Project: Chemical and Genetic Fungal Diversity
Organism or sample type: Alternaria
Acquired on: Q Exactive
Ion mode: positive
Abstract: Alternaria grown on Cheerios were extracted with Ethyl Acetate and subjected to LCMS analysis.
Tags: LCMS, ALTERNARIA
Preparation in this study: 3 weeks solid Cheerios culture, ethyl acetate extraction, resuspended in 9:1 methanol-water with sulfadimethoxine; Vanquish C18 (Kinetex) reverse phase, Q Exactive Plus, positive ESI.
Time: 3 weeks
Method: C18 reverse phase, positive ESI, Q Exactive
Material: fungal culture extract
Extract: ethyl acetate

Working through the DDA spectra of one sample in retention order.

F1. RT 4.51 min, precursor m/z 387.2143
163.0367|2% 247.1670|66%(C14H24NaO2+) 248.1703|6% 387.2141|100%(C21H32NaO5+ (precursor))
Assignment: Likely formula C21H32O5 ([M+Na]+, ion C21H32NaO5+). Estimated probability 0.98.
Candidates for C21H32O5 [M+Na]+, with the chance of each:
  0.22 Talarolutin B, CC1CC(=O)C2=C(O1)OC1(C)CCC3C(C)(C)C(O)CC(O)C3(C)C1C2
  0.11 Tricycloalternarene 6a, CC(CCC(O)C(C)(C)O)C1=CCC2(C)OC3=C(CC12)C(=O)CCC3O
  0.11 Tricycloalternarene E, CC(CO)CCCC(C)C1=CCC2(C)OC3=C(CC12O)C(=O)C(O)CC3
  0.08 Tricycloalternarene 6b, CC(CCC(O)C(C)(C)O)C1=CCC2(C)OC3=C(CC12)C(=O)C(O)CC3
  0.48 none of these

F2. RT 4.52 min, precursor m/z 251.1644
67.0544|11%(C5H7+) 81.0699|12%(C6H9+) 83.0492|25%(C5H7O+) 93.0699|20%(C7H9+) 95.0492|60%(C6H7O+) 95.0856|16%(C7H11+) 105.0700|10%(C8H9+) 107.0856|28%(C8H11+) 109.1013|9%(C8H13+) 111.0805|16%(C7H11O+) 119.0855|8%(C9H11+) 121.0648|28%(C8H9O+) 121.1012|28%(C9H13+) 131.0857|14%(C10H11+) 133.1012|11%(C10H13+) 135.0806|15%(C9H11O+) 137.0963|9%(C9H13O+) 139.0391|34%(C7H7O3+) 139.0754|15%(C8H11O2+) 141.0547|14%(C7H9O3+) 145.1012|15%(C11H13+) 149.0961|28%(C10H13O+) 151.1118|100%(C10H15O+) 173.1325|8%(C13H17+ (C2H6O3 lost)) 177.0911|73%(C11H13O2+ (C4H10O lost)) 187.1483|19%(C14H19+ (CH2O2 + H2O lost)) 191.1068|16%(C12H15O2+ (C3H8O lost)) 191.1431|17%(C13H19O+ (C2H4O2 lost)) 205.1225|23%(C13H17O2+ (C2H6O lost)) 205.1588|35%(C14H21O+ (CH2O2 lost)) 208.1095|46%(C12H16O3+•) 209.1171|44%(C12H17O3+ (C3H6 lost)) 215.1432|10%(C15H19O+ (2 H2O lost)) 233.1180|10% 233.1536|48%(C15H21O2+ (H2O lost)) 251.1644|49%(C15H23O3+ (precursor))
Assignment: Composition C15H23O3+; not identified further. Estimated probability 1.00.

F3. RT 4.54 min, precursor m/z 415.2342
58.0654|100%(C3H8N+) 86.0964|8%(C5H12N+) 115.0866|5%(C5H11N2O+) 132.0808|11%(C9H10N+) 143.0815|2%(C6H11N2O2+) 171.1492|24%(C9H19N2O+) 187.0755|5% 188.0706|5%(C11H10NO2+) 189.1023|15%(C11H13N2O+) 199.1441|16%(C10H19N2O2+) 210.1601|5%(C11H20N3O+) 217.0971|15%(C12H13N2O2+) 238.1550|12%(C12H20N3O2+) 256.1809|25%(C16H22N3+) 257.1854|2% 284.1758|4%(C17H22N3O+) 301.1545|3%(C17H21N2O3+) 302.1501|14%(C16H20N3O3+) 312.1704|54%(C18H22N3O2+) 313.1741|6% 327.1700|2%(C19H23N2O3+ (C3H8N2O lost)) 330.1809|13%(C18H24N3O3+ (C4H7NO lost)) 358.2123|9%(C20H28N3O3+ (C2H3NO lost)) 415.2328|21%(C22H31N4O4+ (precursor))
Assignment: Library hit: Tentoxin; C22H30N4O4; [M+H]+; CC(C)CC1NC(=O)C(C)N(C)C(=O)CNC(=O)C(=Cc2ccccc2)N(C)C1=O. Stereochemistry is not determined. (Carboxylic acids and derivatives)

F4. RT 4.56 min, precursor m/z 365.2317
81.0700|13%(C6H9+) 95.0492|18%(C6H7O+) 95.0856|13%(C7H11+) 105.0699|10%(C8H9+) 107.0855|10%(C8H11+) 109.1012|25%(C8H13+) 119.0856|25%(C9H11+) 121.1012|27%(C9H13+) 123.0441|40%(C7H7O2+) 133.1013|15%(C10H13+) 135.0440|11%(C8H7O2+) 141.0547|29%(C7H9O3+) 145.1012|16%(C11H13+) 147.1168|23%(C11H15+) 159.0806|10%(C11H11O+) 187.0754|49%(C12H11O2+) 187.1482|19%(C14H19+) 189.1638|55%(C14H21+) 193.0837|11% 203.1069|10%(C13H15O2+) 205.0859|34%(C12H13O3+) 221.1167|25%(C13H17O3+) 225.1278|10% 231.1379|11%(C15H19O2+) 243.1380|14% 249.1472|13% 305.0805|12% 307.1218|23% 311.2006|28%(C21H27O2+ (3 H2O lost)) 325.1322|24% 329.2109|100%(C21H29O3+ (2 H2O lost)) 330.2144|15% 347.1824|11% 347.2210|72%(C21H31O4+ (H2O lost)) 348.2237|10% 365.2350|20%(C21H33O5+ (precursor))
Assignment: Composition C21H33O5+; not identified further. Estimated probability 1.00.

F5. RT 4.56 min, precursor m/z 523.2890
69.0701|15%(C5H9+) 81.0699|18%(C6H9+) 83.0855|16%(C6H11+) 95.0854|20%(C7H11+) 107.0856|31%(C8H11+) 119.0856|17%(C9H11+) 121.0647|17%(C8H9O+) 121.1013|18%(C9H13+) 123.1170|21%(C9H15+) 131.0856|18%(C10H11+) 133.1012|25%(C10H13+) 135.0441|15%(C8H7O2+) 135.0805|20%(C9H11O+) 145.1010|16%(C11H13+) 149.0598|33%(C9H9O2+) 149.0961|35%(C10H13O+) 159.0804|29%(C11H11O+) 159.1168|14%(C12H15+) 161.0598|17%(C10H9O2+) 161.0961|31%(C11H13O+) 163.0744|13% 165.0892|15% 175.0759|14%(C11H11O2+) 177.0905|19%(C11H13O2+) 187.0757|47%(C12H11O2+) 205.0860|31%(C12H13O3+) 219.1748|38%(C15H23O+) 227.0854|17%(C18H11+) 229.1586|41%(C16H21O+) 231.1745|13%(C16H23O+) 361.2354|32% 461.2866|14% 469.2586|23%(C28H37O6+ (3 H2O lost)) 487.2687|36%(C28H39O7+ (2 H2O lost)) 505.2777|17% 523.2883|100%(C28H43O9+ (precursor))
Assignment: Composition C28H43O9+; not identified further. Estimated probability 0.98.

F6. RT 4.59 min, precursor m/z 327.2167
67.0544|15%(C5H7+) 71.0856|39%(C5H11+) 79.0543|14%(C6H7+) 81.0700|20%(C6H9+) 83.0492|6%(C5H7O+) 93.0699|24%(C7H9+) 95.0856|10%(C7H11+) 99.0805|45%(C6H11O+) 107.0492|8%(C7H7O+) 107.0856|14%(C8H11+) 109.0649|56%(C7H9O+) 111.0442|11%(C6H7O2+) 131.0856|9%(C10H11+) 133.1012|8%(C10H13+) 135.1169|50%(C10H15+) 137.0598|100%(C8H9O2+) 137.1326|9%(C10H17+) 139.1118|6%(C9H15O+) 147.0441|32%(C9H7O2+) 154.0863|7% 155.0703|7%(C8H11O3+) 157.1012|22%(C12H13+) 163.1117|10%(C11H15O+) 168.1019|10% 173.0811|14%(C8H13O4+) 175.1118|18%(C12H15O+) 177.0912|11%(C11H13O2+) 177.1274|18%(C12H17O+) 193.1225|8%(C12H17O2+) 266.0810|7% 273.1850|28%(C18H25O2+ (3 H2O lost)) 281.0998|6% 284.0917|18% 291.1956|31%(C18H27O3+ (2 H2O lost)) 309.0948|8% 309.2064|16%(C18H29O4+ (H2O lost))
Assignment: Composition C18H31O5+; not identified further. Estimated probability 0.97.

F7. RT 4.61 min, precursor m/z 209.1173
67.0544|12%(C5H7+) 69.0336|5%(C4H5O+) 81.0699|5%(C6H9+) 93.0699|6%(C7H9+) 95.0492|100%(C6H7O+) 105.0699|5%(C8H9+) 107.0855|7%(C8H11+) 108.0445|5% 112.0394|7% 121.0648|9%(C8H9O+ (C4H8O2 lost)) 121.1012|6%(C9H13+ (C3H4O3 lost)) 123.0441|10%(C7H7O2+ (C5H10O lost)) 123.0804|5%(C8H11O+ (C4H6O2 lost)) 131.0856|7%(C10H11+ (C2H6O3 lost)) 133.0649|5%(C9H9O+ (C3H8O2 lost)) 133.1012|8%(C10H13+ (C2H4O3 lost)) 134.0682|8% 135.0441|19%(C8H7O2+ (C4H10O lost)) 136.0475|24% 137.0494|5% 141.0547|71%(C7H9O3+ (C5H8 lost)) 145.1012|16%(C11H13+ (CH2O2 + H2O lost)) 149.0598|33%(C9H9O2+ (C3H8O lost)) 149.0961|11%(C10H13O+ (C2H4O2 lost)) 151.0390|12%(C8H7O3+ (C4H10 lost)) 151.1118|10%(C10H15O+ (C2H2O2 lost)) 154.0499|40% 162.1003|5% 163.1119|13%(C11H15O+ (CH2O2 lost)) 167.0702|14%(C9H11O3+ (C3H6 lost)) 168.0650|8% 169.1222|6% 173.0966|9%(C12H13O+ (2 H2O lost)) 191.0704|5% 191.1069|26%(C12H15O2+ (H2O lost)) 209.1169|57%(C12H17O3+ (precursor))
Assignment: Composition C12H17O3+; not identified further. Estimated probability 1.00.

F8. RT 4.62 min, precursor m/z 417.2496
58.0654|26%(C3H8N+) 86.0964|2% 115.0866|18%(C5H11N2O+) 134.0965|100%(C9H12N+) 135.0999|5% 143.0816|57%(C6H11N2O2+) 144.0853|2% 162.0913|4%(C10H12NO+) 171.1492|4%(C9H19N2O+) 180.1020|3% 191.1180|3% 199.1442|4% 210.1601|4%(C11H20N3O+) 219.1129|14%(C12H15N2O2+) 223.1316|3% 238.1551|20%(C12H20N3O2+) 247.1806|3% 256.1654|6%(C12H22N3O3+) 304.1655|30%(C16H22N3O3+) 305.1690|3% 314.1862|5%(C18H24N3O2+) 329.1858|6%(C19H25N2O3+ (C3H8N2O lost)) 360.2279|3% 417.2484|14%(C22H33N4O4+ (precursor))
Assignment: Likely formula C22H32N4O4 ([M+H]+, ion C22H33N4O4+). Likely class: Carboxylic acids and derivatives. Estimated probability 1.00.
Candidates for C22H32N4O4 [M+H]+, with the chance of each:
  0.14 CC(C)CC1N=C(O)C(C)N(C)C(=O)CN=C(O)C(Cc2ccccc2)N(C)C1=O
  0.03 CC(C)CC1NC(=O)C(Cc2ccccc2)N(C)C(=O)CNC(=O)C(C)N(C)C1=O (in silico)
  0.83 none of these

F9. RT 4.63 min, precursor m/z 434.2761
58.0654|23%(C3H8N+) 81.0699|9%(C6H9+) 85.0648|10%(C5H9O+) 107.0856|12%(C8H11+) 109.1010|10%(C8H13+) 115.0867|17%(C5H11N2O+) 121.1012|14%(C9H13+) 133.1013|9%(C10H13+) 134.0965|100%(C9H12N+) 135.0441|10%(C8H7O2+) 135.0805|9%(C9H11O+) 143.0815|66%(C6H11N2O2+) 147.1171|10%(C11H15+) 157.1011|14%(C12H13+) 158.1047|10% 159.1186|9% 187.0756|22%(C12H11O2+) 205.0858|9%(C12H13O3+) 219.1134|17%(C12H15N2O2+) 238.1550|25%(C12H20N3O2+) 253.1953|23%(C19H25+) 254.1984|32%(C12H24N5O+) 255.2019|30% 271.2057|32%(C19H27O+) 272.2091|58%(C12H26N5O2+) 273.2124|71% 304.1656|45%(C16H22N3O3+) 321.1121|9% 329.1865|9%(C19H25N2O3+) 357.2693|12% 403.1160|21% 415.3118|54% 416.3146|9% 417.2493|88%(C22H33N4O4+ (NH3 lost)) 418.2528|14% 434.2815|21%(C22H36N5O4+ (precursor))
Assignment: Likely formula C22H32N4O4 ([M+NH4]+, ion C22H36N5O4+). Likely class: Carboxylic acids and derivatives. Estimated probability 0.98.

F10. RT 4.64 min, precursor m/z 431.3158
67.0544|2% 81.0700|2% 85.0648|7%(C5H9O+) 95.0491|2% 95.0855|2% 107.0856|5%(C8H11+) 109.1012|5%(C8H13+) 113.0597|6%(C6H9O2+) 121.1012|9%(C9H13+) 131.0856|2% 133.1013|5%(C10H13+) 135.1170|2% 145.1012|5%(C11H13+) 147.1169|8%(C11H15+) 157.1012|13%(C12H13+) 159.1169|8%(C12H15+) 171.1167|4%(C13H15+) 175.1118|5%(C12H15O+) 197.1324|3% 211.1484|2% 253.1951|47%(C19H25+) 254.1986|6% 271.2057|100%(C19H27O+) 272.2092|14% 355.2630|10%(C24H35O2+ (C3H8O2 lost)) 413.3050|39%(C27H41O3+ (H2O lost)) 414.3083|8% 431.3152|18%(C27H43O4+ (precursor))
Assignment: Composition C27H43O4+; not identified further. Likely class: Steroids and steroid derivatives. Estimated probability 1.00.

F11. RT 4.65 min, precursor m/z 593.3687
67.0544|4% 69.0336|4% 81.0699|5%(C6H9+) 85.0284|26%(C4H5O2+) 85.0648|10%(C5H9O+) 95.0492|4% 95.0855|4% 97.0285|7%(C5H5O2+) 107.0856|8%(C8H11+) 109.1012|10%(C8H13+) 113.0598|9%(C6H9O2+) 121.1013|11%(C9H13+) 127.0391|10%(C6H7O3+) 131.0856|6%(C10H11+) 133.1012|8%(C10H13+) 143.0856|5%(C11H11+) 145.0496|9%(C6H9O4+) 145.1012|7%(C11H13+) 147.1169|14%(C11H15+) 157.1012|31%(C12H13+) 159.1169|12%(C12H15+) 161.1325|3% 171.1169|7%(C13H15+) 173.1326|4% 197.1326|5%(C15H17+) 253.1952|100%(C19H25+) 254.1986|11% 271.2058|43%(C19H27O+) 272.2091|4% 395.2942|5%(C27H39O2+) 413.3049|5%(C27H41O3+) 433.2583|25%(C25H37O6+) 517.3160|8%(C30H45O7+ (C3H8O2 lost)) 575.3579|30%(C33H51O8+ (H2O lost)) 576.3593|6% 593.3703|10%(C33H53O9+ (precursor))
Assignment: Composition C33H53O9+; not identified further. Likely class: Steroids and steroid derivatives. Estimated probability 1.00.

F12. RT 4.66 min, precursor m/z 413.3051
67.0544|2% 81.0699|3%(C6H9+) 85.0648|5% 93.0699|3%(C7H9+) 95.0855|3%(C7H11+) 107.0855|4%(C8H11+) 109.1012|6%(C8H13+) 113.0598|5% 118.0862|8% 119.0849|2%(C9H11+) 121.1012|5%(C9H13+) 131.0856|2%(C10H11+) 133.1012|4%(C10H13+) 135.1168|3%(C10H15+) 143.0856|3%(C11H11+) 145.1013|5%(C11H13+) 147.1169|10%(C11H15+) 157.1012|9%(C12H13+) 159.1169|8%(C12H15+) 161.1325|3%(C12H17+) 171.1168|6%(C13H15+) 173.1328|2%(C13H17+) 197.1325|3% 211.1484|2% 213.1638|4%(C16H21+) 215.1795|4%(C16H23+) 253.1951|100%(C19H25+) 254.1985|13% 271.2057|22%(C19H27O+) 272.2089|3% 337.2524|6% 377.2838|2% 395.2943|26%(C27H39O2+ (H2O lost)) 396.2977|5% 413.3050|21%(C27H41O3+ (precursor))
Assignment: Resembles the [M+H-H2O]+ spectrum of diosgenin (CC1CCC2(OC1)OC1CC3C4CC=C5CC(O)CCC5(C)C4CCC3(C)C1C2C, m/z 397.3101); the precursor differs by +O. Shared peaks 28, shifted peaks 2. Ion formula C27H41O3+. The scaffold is a hypothesis. Co-elutes with F10, which gives this ion as a fragment: possibly formed in the source.

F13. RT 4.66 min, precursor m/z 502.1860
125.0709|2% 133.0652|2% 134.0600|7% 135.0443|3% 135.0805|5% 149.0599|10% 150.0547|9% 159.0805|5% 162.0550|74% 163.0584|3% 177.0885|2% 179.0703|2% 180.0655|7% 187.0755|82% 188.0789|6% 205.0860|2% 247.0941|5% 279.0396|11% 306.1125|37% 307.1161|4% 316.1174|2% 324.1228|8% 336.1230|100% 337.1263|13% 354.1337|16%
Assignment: No annotation.

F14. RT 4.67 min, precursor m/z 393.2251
57.0702|1% 71.0856|1%(C5H11+) 81.0700|1% 95.0856|1% 109.1012|1% 116.0705|1% 131.0857|1% 133.0285|1% 135.0440|1% 145.1015|1% 149.0234|5%(C8H5O3+) 149.0593|1% 150.0268|3% 159.0803|1% 161.0595|1% 163.0728|1% 165.0897|1% 167.0338|1% 177.0884|1%(C9H14NaO2+) 187.0754|2%(C12H11O2+) 189.0915|1% 203.0705|1% 207.0991|2%(C10H16NaO3+) 231.1378|1% 250.1550|1% 315.1931|4%(C18H28NaO3+ (C2H6O3 lost)) 316.1982|1% 333.2035|22%(C18H30NaO4+ (C2H4O2 lost)) 334.2071|3% 375.2143|7%(C20H32NaO5+ (H2O lost)) 376.2169|1% 393.2247|100%(C20H34NaO6+ (precursor))
Assignment: Likely formula C20H34O6 ([M+Na]+, ion C20H34NaO6+). Estimated probability 0.96.

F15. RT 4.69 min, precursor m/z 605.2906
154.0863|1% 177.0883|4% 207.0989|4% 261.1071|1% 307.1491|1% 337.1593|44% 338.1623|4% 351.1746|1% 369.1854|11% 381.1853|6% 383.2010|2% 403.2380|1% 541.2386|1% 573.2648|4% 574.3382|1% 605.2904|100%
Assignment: No annotation.

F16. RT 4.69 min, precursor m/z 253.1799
69.0336|4%(C4H5O+) 69.0700|4% 81.0699|2% 83.0491|4% 83.0855|3% 95.0855|4%(C7H11+) 107.0856|3% 109.1012|5%(C8H13+) 119.0856|3% 123.0805|2% 123.1168|13%(C9H15+) 133.1012|4% 137.0962|9%(C9H13O+) 151.0755|2% 151.1118|5%(C10H15O+) 165.0910|4% 175.1481|3% 179.1067|100%(C11H15O2+ (C4H10O lost)) 180.1101|6% 189.1638|8%(C14H21+ (CH2O2 + H2O lost)) 207.1744|27%(C14H23O+ (CH2O2 lost)) 208.1778|2% 217.1588|4% 235.1693|18%(C15H23O2+ (H2O lost)) 253.1796|19%(C15H25O3+ (precursor))
Assignment: Likely formula C15H24O3 ([M+H]+, ion C15H25O3+). Estimated probability 0.95.

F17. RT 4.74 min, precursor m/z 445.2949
81.0682|5% 85.0629|12% 95.0836|7% 107.0836|5% 113.0577|9% 119.0834|6% 121.0627|6% 123.0783|7% 133.0990|6% 135.0418|8% 145.0990|7% 147.1146|6% 149.0576|5% 157.0988|5% 159.1143|5% 177.0889|6% 187.0755|15%(C12H11O2+) 205.0861|9%(C12H13O3+) 209.1145|6% 229.1586|5%(C16H21O+) 249.1640|10% 251.1279|24%(C14H19O4+) 267.1745|24%(C19H23O+) 285.1849|15%(C19H25O2+) 295.2056|6%(C21H27O+) 297.2207|5%(C21H29O+) 313.2161|18%(C21H29O2+) 341.2116|7%(C22H29O3+) 369.2424|5%(C24H33O3+ (C3H8O2 lost)) 391.2627|19%(C27H35O2+ (3 H2O lost)) 404.2038|10% 409.2735|100%(C27H37O3+ (2 H2O lost)) 410.2770|20% 427.2839|56%(C27H39O4+ (H2O lost)) 428.2878|11% 445.2953|61%(C27H41O5+ (precursor))
Assignment: Composition C27H41O5+; not identified further. Estimated probability 1.00.

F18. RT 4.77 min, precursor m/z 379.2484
81.0700|12%(C6H9+) 95.0492|50%(C6H7O+) 95.0856|12%(C7H11+) 105.0699|10%(C8H9+) 107.0856|11%(C8H11+) 109.1012|33%(C8H13+) 119.0856|23%(C9H11+) 121.1012|41%(C9H13+) 123.0441|72%(C7H7O2+) 125.0598|14%(C7H9O2+) 127.1118|10%(C8H15O+) 133.1012|17%(C10H13+) 145.1012|24%(C11H13+) 147.1169|22%(C11H15+) 155.0703|49%(C8H11O3+) 186.0913|16% 187.0754|12%(C12H11O2+) 187.1482|37%(C14H19+) 189.1639|73%(C14H21+) 201.1639|10%(C15H21+) 203.1067|13%(C13H15O2+) 203.1431|9%(C14H19O+) 205.0860|13%(C12H13O3+) 225.1275|17% 231.1378|9%(C15H19O2+) 235.1326|20%(C14H19O3+) 243.1381|13% 257.1537|10% 263.1642|15%(C16H23O3+) 283.2056|12%(C20H27O+ (C2H8O4 lost)) 293.1900|17%(C21H25O+ (CH10O4 lost)) 311.2006|30%(C21H27O2+ (CH8O3 lost)) 325.2164|10%(C22H29O2+ (3 H2O lost)) 343.2267|100%(C22H31O3+ (2 H2O lost)) 344.2300|15% 361.2374|53%(C22H33O4+ (H2O lost))
Assignment: Composition C22H35O5+; not identified further. Likely class: Prenol lipids. Estimated probability 1.00.
